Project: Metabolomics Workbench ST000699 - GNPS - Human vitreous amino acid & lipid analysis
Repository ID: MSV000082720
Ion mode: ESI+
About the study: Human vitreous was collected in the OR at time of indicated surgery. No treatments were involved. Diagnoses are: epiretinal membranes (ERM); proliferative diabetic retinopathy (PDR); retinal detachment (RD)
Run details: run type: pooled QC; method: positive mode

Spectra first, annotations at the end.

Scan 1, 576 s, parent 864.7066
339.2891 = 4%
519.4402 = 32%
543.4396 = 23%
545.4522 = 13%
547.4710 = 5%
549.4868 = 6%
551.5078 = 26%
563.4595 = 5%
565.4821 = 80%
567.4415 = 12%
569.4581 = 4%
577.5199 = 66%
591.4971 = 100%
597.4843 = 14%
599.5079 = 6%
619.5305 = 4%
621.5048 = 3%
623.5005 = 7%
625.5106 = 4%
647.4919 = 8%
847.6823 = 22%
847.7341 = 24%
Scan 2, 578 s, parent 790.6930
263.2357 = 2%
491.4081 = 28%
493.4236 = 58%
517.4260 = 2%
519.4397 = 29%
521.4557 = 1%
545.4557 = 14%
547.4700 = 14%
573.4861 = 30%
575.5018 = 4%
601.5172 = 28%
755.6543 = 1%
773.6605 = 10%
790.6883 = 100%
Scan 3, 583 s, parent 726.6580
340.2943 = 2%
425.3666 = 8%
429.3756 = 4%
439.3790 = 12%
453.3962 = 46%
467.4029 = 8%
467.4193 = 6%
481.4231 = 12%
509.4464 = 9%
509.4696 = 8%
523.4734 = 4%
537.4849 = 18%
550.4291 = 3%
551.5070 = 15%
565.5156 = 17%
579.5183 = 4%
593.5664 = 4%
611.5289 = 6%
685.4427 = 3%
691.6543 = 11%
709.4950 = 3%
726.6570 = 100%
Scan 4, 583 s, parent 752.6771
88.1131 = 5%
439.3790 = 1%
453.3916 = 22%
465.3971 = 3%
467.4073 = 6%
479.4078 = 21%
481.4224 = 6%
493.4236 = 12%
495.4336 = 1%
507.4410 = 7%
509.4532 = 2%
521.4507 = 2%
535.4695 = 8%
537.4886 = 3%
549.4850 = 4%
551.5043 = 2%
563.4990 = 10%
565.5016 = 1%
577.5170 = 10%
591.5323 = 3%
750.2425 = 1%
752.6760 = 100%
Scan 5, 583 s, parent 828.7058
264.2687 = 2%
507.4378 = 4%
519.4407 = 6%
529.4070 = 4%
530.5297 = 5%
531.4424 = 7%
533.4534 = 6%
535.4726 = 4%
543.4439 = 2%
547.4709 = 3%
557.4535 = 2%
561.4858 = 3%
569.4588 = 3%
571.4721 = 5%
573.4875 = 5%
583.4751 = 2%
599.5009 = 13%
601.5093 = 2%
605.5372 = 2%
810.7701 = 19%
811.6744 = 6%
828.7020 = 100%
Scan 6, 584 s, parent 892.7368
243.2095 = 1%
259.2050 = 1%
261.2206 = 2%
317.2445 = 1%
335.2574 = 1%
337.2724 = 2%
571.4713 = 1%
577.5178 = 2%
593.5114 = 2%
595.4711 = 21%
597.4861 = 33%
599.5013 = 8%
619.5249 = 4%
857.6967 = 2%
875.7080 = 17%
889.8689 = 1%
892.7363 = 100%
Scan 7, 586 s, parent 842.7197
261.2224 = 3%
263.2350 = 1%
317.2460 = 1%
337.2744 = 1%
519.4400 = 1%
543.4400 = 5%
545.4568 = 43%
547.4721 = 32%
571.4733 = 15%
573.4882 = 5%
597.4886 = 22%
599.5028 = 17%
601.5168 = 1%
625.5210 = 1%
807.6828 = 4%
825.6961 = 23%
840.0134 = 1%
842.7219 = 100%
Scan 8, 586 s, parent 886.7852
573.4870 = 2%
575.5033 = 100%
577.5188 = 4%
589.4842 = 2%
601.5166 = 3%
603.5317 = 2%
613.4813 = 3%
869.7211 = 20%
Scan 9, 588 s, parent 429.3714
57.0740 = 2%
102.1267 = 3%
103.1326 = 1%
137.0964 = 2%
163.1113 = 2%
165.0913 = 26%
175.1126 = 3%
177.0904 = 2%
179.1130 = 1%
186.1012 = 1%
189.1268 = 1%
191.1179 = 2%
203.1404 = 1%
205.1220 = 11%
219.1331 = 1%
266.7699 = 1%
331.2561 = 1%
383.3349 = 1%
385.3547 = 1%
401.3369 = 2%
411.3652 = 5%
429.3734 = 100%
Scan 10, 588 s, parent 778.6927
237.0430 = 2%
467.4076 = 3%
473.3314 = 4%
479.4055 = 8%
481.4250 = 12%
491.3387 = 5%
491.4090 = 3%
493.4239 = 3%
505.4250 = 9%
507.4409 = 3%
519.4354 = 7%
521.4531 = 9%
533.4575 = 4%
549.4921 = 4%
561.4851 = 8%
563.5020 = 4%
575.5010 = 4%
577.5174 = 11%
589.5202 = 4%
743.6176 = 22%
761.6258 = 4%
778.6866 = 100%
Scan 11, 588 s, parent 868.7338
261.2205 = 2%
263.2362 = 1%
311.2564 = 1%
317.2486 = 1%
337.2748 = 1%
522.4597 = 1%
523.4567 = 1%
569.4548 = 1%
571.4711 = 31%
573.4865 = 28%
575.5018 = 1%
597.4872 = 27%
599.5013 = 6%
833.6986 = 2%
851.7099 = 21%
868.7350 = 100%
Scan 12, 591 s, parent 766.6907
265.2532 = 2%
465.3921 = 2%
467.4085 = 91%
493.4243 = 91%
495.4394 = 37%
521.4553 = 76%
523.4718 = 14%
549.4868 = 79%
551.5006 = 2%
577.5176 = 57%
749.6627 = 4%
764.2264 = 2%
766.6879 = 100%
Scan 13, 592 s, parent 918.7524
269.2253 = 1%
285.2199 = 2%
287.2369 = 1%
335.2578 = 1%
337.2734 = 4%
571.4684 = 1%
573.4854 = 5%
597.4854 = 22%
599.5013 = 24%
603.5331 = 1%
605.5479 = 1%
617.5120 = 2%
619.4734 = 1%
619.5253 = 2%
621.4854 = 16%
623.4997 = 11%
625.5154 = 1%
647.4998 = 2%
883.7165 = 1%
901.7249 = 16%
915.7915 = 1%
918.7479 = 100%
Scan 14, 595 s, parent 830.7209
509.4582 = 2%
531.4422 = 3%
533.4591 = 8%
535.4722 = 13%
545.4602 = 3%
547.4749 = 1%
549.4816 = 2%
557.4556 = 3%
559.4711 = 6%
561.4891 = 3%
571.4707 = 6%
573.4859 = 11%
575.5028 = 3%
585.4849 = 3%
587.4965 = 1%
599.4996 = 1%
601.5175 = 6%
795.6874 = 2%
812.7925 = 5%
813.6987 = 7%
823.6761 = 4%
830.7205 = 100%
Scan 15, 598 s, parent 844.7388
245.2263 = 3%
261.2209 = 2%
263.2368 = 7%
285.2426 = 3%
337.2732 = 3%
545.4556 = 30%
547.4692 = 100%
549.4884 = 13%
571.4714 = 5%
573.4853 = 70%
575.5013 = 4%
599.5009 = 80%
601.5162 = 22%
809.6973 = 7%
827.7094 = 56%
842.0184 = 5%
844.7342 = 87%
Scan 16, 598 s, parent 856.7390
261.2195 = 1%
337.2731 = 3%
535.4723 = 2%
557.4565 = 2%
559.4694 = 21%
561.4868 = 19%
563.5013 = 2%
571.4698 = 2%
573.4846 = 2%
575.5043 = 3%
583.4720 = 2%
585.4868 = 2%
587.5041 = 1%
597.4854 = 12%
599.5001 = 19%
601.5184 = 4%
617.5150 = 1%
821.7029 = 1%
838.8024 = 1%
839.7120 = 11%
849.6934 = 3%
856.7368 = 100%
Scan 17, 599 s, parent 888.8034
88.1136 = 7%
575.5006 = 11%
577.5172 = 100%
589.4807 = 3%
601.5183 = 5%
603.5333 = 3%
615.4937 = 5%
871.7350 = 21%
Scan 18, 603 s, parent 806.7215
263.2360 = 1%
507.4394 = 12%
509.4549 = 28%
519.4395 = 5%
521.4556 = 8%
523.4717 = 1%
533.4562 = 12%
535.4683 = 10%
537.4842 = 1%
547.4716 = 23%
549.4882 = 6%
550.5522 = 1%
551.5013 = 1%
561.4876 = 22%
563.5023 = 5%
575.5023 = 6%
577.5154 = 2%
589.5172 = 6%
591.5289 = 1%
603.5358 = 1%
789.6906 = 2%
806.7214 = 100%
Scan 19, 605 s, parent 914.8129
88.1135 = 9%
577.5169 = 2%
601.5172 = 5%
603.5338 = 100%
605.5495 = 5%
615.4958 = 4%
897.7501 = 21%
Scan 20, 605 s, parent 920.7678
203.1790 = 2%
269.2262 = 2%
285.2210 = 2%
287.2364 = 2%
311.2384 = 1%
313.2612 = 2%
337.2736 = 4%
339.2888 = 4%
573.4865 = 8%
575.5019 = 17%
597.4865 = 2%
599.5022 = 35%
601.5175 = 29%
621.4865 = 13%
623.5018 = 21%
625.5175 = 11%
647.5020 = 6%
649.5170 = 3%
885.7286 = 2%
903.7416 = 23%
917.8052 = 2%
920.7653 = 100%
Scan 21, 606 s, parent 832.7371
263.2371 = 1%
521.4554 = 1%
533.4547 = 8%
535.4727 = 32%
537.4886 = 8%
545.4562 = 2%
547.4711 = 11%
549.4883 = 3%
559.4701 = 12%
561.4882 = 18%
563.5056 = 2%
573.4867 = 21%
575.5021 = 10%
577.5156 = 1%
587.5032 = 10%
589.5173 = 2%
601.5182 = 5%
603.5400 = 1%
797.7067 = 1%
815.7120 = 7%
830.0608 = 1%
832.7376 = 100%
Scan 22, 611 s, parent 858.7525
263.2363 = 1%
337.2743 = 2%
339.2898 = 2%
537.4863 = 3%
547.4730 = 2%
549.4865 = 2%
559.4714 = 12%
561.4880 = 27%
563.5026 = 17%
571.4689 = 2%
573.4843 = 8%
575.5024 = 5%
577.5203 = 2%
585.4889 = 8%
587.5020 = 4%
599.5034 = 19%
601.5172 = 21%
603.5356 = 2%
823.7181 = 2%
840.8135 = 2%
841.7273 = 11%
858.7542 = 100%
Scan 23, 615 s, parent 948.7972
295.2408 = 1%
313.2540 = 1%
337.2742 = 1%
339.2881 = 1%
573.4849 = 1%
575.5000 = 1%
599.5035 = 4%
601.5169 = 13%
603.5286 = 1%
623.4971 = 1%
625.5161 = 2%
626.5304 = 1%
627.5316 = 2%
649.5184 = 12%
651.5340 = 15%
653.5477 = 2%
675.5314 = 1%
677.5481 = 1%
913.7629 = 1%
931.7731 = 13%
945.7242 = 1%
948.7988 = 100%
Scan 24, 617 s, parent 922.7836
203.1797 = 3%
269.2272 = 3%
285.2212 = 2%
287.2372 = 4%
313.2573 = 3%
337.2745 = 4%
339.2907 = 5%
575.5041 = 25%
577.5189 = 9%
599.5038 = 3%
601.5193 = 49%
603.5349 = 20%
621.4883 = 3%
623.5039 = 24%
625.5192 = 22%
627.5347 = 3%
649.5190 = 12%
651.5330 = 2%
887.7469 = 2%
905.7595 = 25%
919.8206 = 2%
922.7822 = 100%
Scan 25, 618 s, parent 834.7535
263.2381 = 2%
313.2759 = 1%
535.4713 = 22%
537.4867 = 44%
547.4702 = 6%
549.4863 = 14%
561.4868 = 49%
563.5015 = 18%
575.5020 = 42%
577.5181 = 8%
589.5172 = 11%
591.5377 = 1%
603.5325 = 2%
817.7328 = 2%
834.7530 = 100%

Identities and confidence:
1 (864.7066): Ion formula C55H94NO6+; adduct and structure open. Likely class: Glycerolipids. (p = 0.99).
Peaks:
  m/z 847.6823 C55H91O6+ (loss of NH3)
  m/z 623.5005 C41H67O4+
  m/z 591.4971 C37H67O5+
  m/z 577.5199 C37H69O4+
  m/z 569.4581 C37H61O4+
  m/z 567.4415 C37H59O4+
  m/z 565.4821 C35H65O5+
  m/z 549.4868 C35H65O4+
  m/z 547.4710 C35H63O4+
  m/z 543.4396 C35H59O4+
  m/z 519.4402 C33H59O4+
  m/z 339.2891 C21H39O3+
2 (790.6930): Lipid: TG 46:3 (C49H88O6, [M+NH4]+).
Peaks:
  m/z 790.6883 C49H92NO6+ (precursor)
  m/z 601.5172 C39H69O4+ (loss of C10H23NO2)
  m/z 575.5018 C37H67O4+
  m/z 573.4861 C37H65O4+
  m/z 547.4700 C35H63O4+
  m/z 545.4557 C35H61O4+
  m/z 519.4397 C33H59O4+
  m/z 493.4236 C31H57O4+
  m/z 491.4081 C31H55O4+
3 (726.6580): [M+NH4]+ of TG 41:0, C44H84O6 (rule-based lipid annotation).
Peaks:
  m/z 726.6570 C44H88NO6+ (precursor)
  m/z 611.5289 C37H71O6+ (loss of C7H17N)
  m/z 593.5664 C42H73O+ (loss of C2H15NO5)
  m/z 551.5070 C35H67O4+ (loss of C9H21NO2)
  m/z 523.4734 C33H63O4+
  m/z 481.4231 C30H57O4+
  m/z 453.3962 C28H53O4+
  m/z 439.3790 C27H51O4+
  m/z 425.3666 C26H49O4+
4 (752.6771): Ion formula C46H90NO6+; adduct and structure open. Likely class: Glycerolipids.
Peaks:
  m/z 752.6760 C46H90NO6+ (precursor)
  m/z 591.5323 C38H71O4+ (loss of C8H19NO2)
  m/z 577.5170 C37H69O4+ (loss of C9H21NO2)
  m/z 551.5043 C35H67O4+
  m/z 549.4850 C35H65O4+
  m/z 537.4886 C34H65O4+
  m/z 535.4695 C34H63O4+
  m/z 507.4410 C32H59O4+
  m/z 493.4236 C31H57O4+
  m/z 479.4078 C30H55O4+
  m/z 467.4073 C29H55O4+
  m/z 465.3971 C29H53O4+
  m/z 453.3916 C28H53O4+
5 (828.7058): The ion is best explained as C52H94NO6+.
Peaks:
  m/z 828.7020 C52H94NO6+ (precursor)
  m/z 605.5372 C38H71NO4+•
  m/z 601.5093 C38H67NO4+•
  m/z 599.5009 C39H67O4+
  m/z 583.4751 C38H63O4+
  m/z 573.4875 C37H65O4+
  m/z 571.4721 C37H63O4+
  m/z 569.4588 C37H61O4+
  m/z 561.4858 C36H65O4+
  m/z 547.4709 C35H63O4+
  m/z 543.4439 C35H59O4+
  m/z 535.4726 C34H63O4+
  m/z 531.4424 C34H59O4+
  m/z 530.5297 C36H68NO+
  m/z 519.4407 C33H59O4+
  m/z 264.2687 C18H34N+
6 (892.7368): Lipid: TG 54:8 (C57H94O6, [M+NH4]+).
Peaks:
  m/z 892.7363 C57H98NO6+ (precursor)
  m/z 875.7080 C57H95O6+ (loss of NH3)
  m/z 599.5013 C39H67O4+
  m/z 597.4861 C39H65O4+
  m/z 595.4711 C39H63O4+
  m/z 593.5114 C37H69O5+
  m/z 577.5178 C37H69O4+
  m/z 337.2724 C21H37O3+
  m/z 261.2206 C18H29O+
7 (842.7197): [M+NH4]+ of TG 50:5, C53H92O6 (rule-based lipid annotation).
Peaks:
  m/z 842.7219 C53H96NO6+ (precursor)
  m/z 825.6961 C53H93O6+ (loss of NH3)
  m/z 807.6828 C53H91O5+ (loss of H2O + NH3)
  m/z 599.5028 C39H67O4+
  m/z 597.4886 C39H65O4+
  m/z 573.4882 C37H65O4+
  m/z 571.4733 C37H63O4+
  m/z 547.4721 C35H63O4+
  m/z 545.4568 C35H61O4+
  m/z 543.4400 C35H59O4+
  m/z 261.2224 C18H29O+
8 (886.7852): triacylglycerol; TG 53:4; C56H100O6; [M+NH4]+.
Peaks:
  m/z 575.5033 C37H67O4+
9 (429.3714): Ion formula C29H49O2+; adduct and structure open.
Peaks:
  m/z 429.3734 C29H49O2+ (precursor)
  m/z 411.3652 C29H47O+ (loss of H2O)
  m/z 205.1220 C13H17O2+
  m/z 189.1268 C13H17O+
  m/z 177.0904 C11H13O2+
  m/z 175.1126 C12H15O+
  m/z 165.0913 C10H13O2+
  m/z 163.1113 C11H15O+
  m/z 137.0964 C9H13O+
10 (778.6927): [M+NH4]+ of TG 45:2, C48H88O6 (rule-based lipid annotation).
Peaks:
  m/z 778.6866 C48H92NO6+ (precursor)
  m/z 589.5202 C38H69O4+ (loss of C10H23NO2)
  m/z 577.5174 C37H69O4+
  m/z 575.5010 C37H67O4+
  m/z 563.5020 C36H67O4+
  m/z 561.4851 C36H65O4+
  m/z 549.4921 C35H65O4+
  m/z 533.4575 C34H61O4+
  m/z 507.4409 C32H59O4+
  m/z 505.4250 C32H57O4+
  m/z 493.4239 C31H57O4+
  m/z 491.4090 C31H55O4+
  m/z 481.4250 C30H57O4+
  m/z 467.4076 C29H55O4+
11 (868.7338): Lipid: TG 52:6 (C55H94O6, [M+NH4]+).
Peaks:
  m/z 868.7350 C55H98NO6+ (precursor)
  m/z 851.7099 C55H95O6+ (loss of NH3)
  m/z 833.6986 C55H93O5+ (loss of H2O + NH3)
  m/z 599.5013 C39H67O4+
  m/z 597.4872 C39H65O4+
  m/z 573.4865 C37H65O4+
  m/z 571.4711 C37H63O4+
  m/z 261.2205 C18H29O+
12 (766.6907): [M+NH4]+ of TG 44:1, C47H88O6 (rule-based lipid annotation).
Peaks:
  m/z 766.6879 C47H92NO6+ (precursor)
  m/z 749.6627 C47H89O6+ (loss of NH3)
  m/z 577.5176 C37H69O4+ (loss of C10H23NO2)
  m/z 549.4868 C35H65O4+
  m/z 523.4718 C33H63O4+
  m/z 521.4553 C33H61O4+
  m/z 495.4394 C31H59O4+
  m/z 493.4243 C31H57O4+
  m/z 467.4085 C29H55O4+
13 (918.7524): triacylglycerol; TG 56:9; C59H96O6; [M+NH4]+.
Peaks:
  m/z 918.7479 C59H100NO6+ (precursor)
  m/z 901.7249 C59H97O6+ (loss of NH3)
  m/z 883.7165 C59H95O5+ (loss of H2O + NH3)
  m/z 621.4854 C41H65O4+
  m/z 619.4734 C41H63O4+
  m/z 617.5120 C39H69O5+
  m/z 605.5479 C39H73O4+
  m/z 599.5013 C39H67O4+
  m/z 597.4854 C39H65O4+
  m/z 573.4854 C37H65O4+
  m/z 337.2734 C21H37O3+
  m/z 335.2578 C21H35O3+
  m/z 287.2369 C20H31O+
  m/z 285.2199 C20H29O+
  m/z 269.2253 C20H29+
14 (830.7209): Lipid: TG 49:4 (C52H92O6, [M+NH4]+).
Peaks:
  m/z 830.7205 C52H96NO6+ (precursor)
  m/z 813.6987 C52H93O6+ (loss of NH3)
  m/z 795.6874 C52H91O5+ (loss of H2O + NH3)
  m/z 601.5175 C39H69O4+
  m/z 587.4965 C37H65NO4+•
  m/z 585.4849 C38H65O4+
  m/z 575.5028 C37H67O4+
  m/z 573.4859 C37H65O4+
  m/z 571.4707 C37H63O4+
  m/z 561.4891 C36H65O4+
  m/z 559.4711 C36H63O4+
  m/z 557.4556 C36H61O4+
  m/z 547.4749 C35H63O4+
  m/z 545.4602 C35H61O4+
  m/z 535.4722 C34H63O4+
  m/z 533.4591 C34H61O4+
  m/z 531.4422 C34H59O4+
  m/z 509.4582 C32H61O4+
15 (844.7388): triacylglycerol; TG 50:4; C53H94O6; [M+NH4]+.
Peaks:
  m/z 844.7342 C53H98NO6+ (precursor)
  m/z 827.7094 C53H95O6+ (loss of NH3)
  m/z 601.5162 C39H69O4+
  m/z 599.5009 C39H67O4+
  m/z 575.5013 C37H67O4+
  m/z 573.4853 C37H65O4+
  m/z 571.4714 C37H63O4+
  m/z 549.4884 C35H65O4+
  m/z 547.4692 C35H63O4+
  m/z 545.4556 C35H61O4+
  m/z 263.2368 C18H31O+
16 (856.7390): Lipid: TG 51:5 (C54H94O6, [M+NH4]+).
Peaks:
  m/z 856.7368 C54H98NO6+ (precursor)
  m/z 839.7120 C54H95O6+ (loss of NH3)
  m/z 821.7029 C54H93O5+ (loss of H2O + NH3)
  m/z 617.5150 C39H69O5+
  m/z 601.5184 C39H69O4+
  m/z 597.4854 C39H65O4+
  m/z 587.5041 C38H67O4+
  m/z 585.4868 C38H65O4+
  m/z 583.4720 C38H63O4+
  m/z 575.5043 C37H67O4+
  m/z 571.4698 C37H63O4+
  m/z 563.5013 C36H67O4+
  m/z 561.4868 C36H65O4+
  m/z 559.4694 C36H63O4+
  m/z 557.4565 C36H61O4+
  m/z 535.4723 C34H63O4+
  m/z 337.2731 C21H37O3+
17 (888.8034): C56H106NO6+; most likely C56H102O6 as [M+NH4]+. No structure assigned.
Peaks:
  m/z 601.5183 C39H69O4+
  m/z 577.5172 C37H69O4+
  m/z 575.5006 C37H67O4+
18 (806.7215): Level 3: TG 47:2 | C50H92O6 | [M+NH4]+. Sum composition; the individual chains are not resolved.
Peaks:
  m/z 806.7214 C50H96NO6+ (precursor)
  m/z 603.5358 C39H71O4+
  m/z 589.5172 C38H69O4+
  m/z 575.5023 C37H67O4+
  m/z 563.5023 C36H67O4+
  m/z 561.4876 C36H65O4+
  m/z 549.4882 C35H65O4+
  m/z 547.4716 C35H63O4+
  m/z 533.4562 C34H61O4+
  m/z 523.4717 C33H63O4+
  m/z 521.4556 C33H61O4+
  m/z 519.4395 C33H59O4+
  m/z 509.4549 C32H61O4+
  m/z 507.4394 C32H59O4+
19 (914.8129): C58H108NO6+; most likely C58H104O6 as [M+NH4]+. No structure assigned. Likely class: Glycerolipids. (p = 0.99).
Peaks:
  m/z 615.4958 C39H67O5+
  m/z 605.5495 C39H73O4+
  m/z 603.5338 C39H71O4+
  m/z 601.5172 C39H69O4+
20 (920.7678): Level 3: TG 56:8 | C59H98O6 | [M+NH4]+. Sum composition; the individual chains are not resolved.
Peaks:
  m/z 920.7653 C59H102NO6+ (precursor)
  m/z 903.7416 C59H99O6+ (loss of NH3)
  m/z 885.7286 C59H97O5+ (loss of H2O + NH3)
  m/z 649.5170 C43H69O4+
  m/z 647.5020 C43H67O4+
  m/z 625.5175 C41H69O4+
  m/z 623.5018 C41H67O4+
  m/z 621.4865 C41H65O4+
  m/z 601.5175 C39H69O4+
  m/z 599.5022 C39H67O4+
  m/z 597.4865 C39H65O4+
  m/z 575.5019 C37H67O4+
  m/z 573.4865 C37H65O4+
  m/z 339.2888 C21H39O3+
  m/z 337.2736 C21H37O3+
  m/z 287.2364 C20H31O+
  m/z 285.2210 C20H29O+
  m/z 269.2262 C20H29+
  m/z 203.1790 C15H23+
21 (832.7371): Level 3: TG 49:3 | C52H94O6 | [M+NH4]+.
Peaks:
  m/z 832.7376 C52H98NO6+ (precursor)
  m/z 815.7120 C52H95O6+ (loss of NH3)
  m/z 797.7067 C52H93O5+ (loss of H2O + NH3)
  m/z 601.5182 C39H69O4+
  m/z 589.5173 C38H69O4+
  m/z 587.5032 C38H67O4+
  m/z 575.5021 C37H67O4+
  m/z 573.4867 C37H65O4+
  m/z 563.5056 C36H67O4+
  m/z 561.4882 C36H65O4+
  m/z 559.4701 C36H63O4+
  m/z 549.4883 C35H65O4+
  m/z 547.4711 C35H63O4+
  m/z 545.4562 C35H61O4+
  m/z 537.4886 C34H65O4+
  m/z 535.4727 C34H63O4+
  m/z 533.4547 C34H61O4+
22 (858.7525): Lipid: TG 51:4 (C54H96O6, [M+NH4]+). Sum composition; the individual chains are not resolved.
Peaks:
  m/z 858.7542 C54H100NO6+ (precursor)
  m/z 841.7273 C54H97O6+ (loss of NH3)
  m/z 823.7181 C54H95O5+ (loss of H2O + NH3)
  m/z 603.5356 C39H71O4+
  m/z 601.5172 C39H69O4+
  m/z 599.5034 C39H67O4+
  m/z 587.5020 C38H67O4+
  m/z 585.4889 C38H65O4+
  m/z 577.5203 C37H69O4+
  m/z 575.5024 C37H67O4+
  m/z 563.5026 C36H67O4+
  m/z 561.4880 C36H65O4+
  m/z 559.4714 C36H63O4+
  m/z 549.4865 C35H65O4+
  m/z 547.4730 C35H63O4+
  m/z 537.4863 C34H65O4+
  m/z 339.2898 C21H39O3+
  m/z 337.2743 C21H37O3+
  m/z 263.2363 C18H31O+
23 (948.7972): [M+NH4]+ of TG 58:8, C61H102O6 (rule-based lipid annotation).
Peaks:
  m/z 948.7988 C61H106NO6+ (precursor)
  m/z 931.7731 C61H103O6+ (loss of NH3)
  m/z 913.7629 C61H101O5+ (loss of H2O + NH3)
  m/z 677.5481 C45H73O4+
  m/z 675.5314 C45H71O4+
  m/z 653.5477 C43H73O4+
  m/z 651.5340 C43H71O4+
  m/z 649.5184 C43H69O4+
  m/z 627.5316 C41H71O4+
  m/z 625.5161 C41H69O4+
  m/z 601.5169 C39H69O4+
  m/z 599.5035 C39H67O4+
  m/z 573.4849 C37H65O4+
  m/z 339.2881 C21H39O3+
  m/z 337.2742 C21H37O3+
  m/z 313.2540 C22H33O+
24 (922.7836): Lipid: TG 56:7 (C59H100O6, [M+NH4]+).
Peaks:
  m/z 922.7822 C59H104NO6+ (precursor)
  m/z 905.7595 C59H101O6+ (loss of NH3)
  m/z 887.7469 C59H99O5+ (loss of H2O + NH3)
  m/z 649.5190 C43H69O4+
  m/z 627.5347 C41H71O4+
  m/z 625.5192 C41H69O4+
  m/z 623.5039 C41H67O4+
  m/z 621.4883 C41H65O4+
  m/z 603.5349 C39H71O4+
  m/z 601.5193 C39H69O4+
  m/z 599.5038 C39H67O4+
  m/z 577.5189 C37H69O4+
  m/z 575.5041 C37H67O4+
  m/z 339.2907 C21H39O3+
  m/z 337.2745 C21H37O3+
  m/z 287.2372 C20H31O+
  m/z 269.2272 C20H29+
  m/z 203.1797 C15H23+
25 (834.7535): [M+NH4]+ of TG 49:2, C52H96O6 (rule-based lipid annotation).
Peaks:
  m/z 834.7530 C52H100NO6+ (precursor)
  m/z 817.7328 C52H97O6+ (loss of NH3)
  m/z 589.5172 C38H69O4+
  m/z 577.5181 C37H69O4+
  m/z 575.5020 C37H67O4+
  m/z 563.5015 C36H67O4+
  m/z 561.4868 C36H65O4+
  m/z 549.4863 C35H65O4+
  m/z 547.4702 C35H63O4+
  m/z 537.4867 C34H65O4+
  m/z 535.4713 C34H63O4+
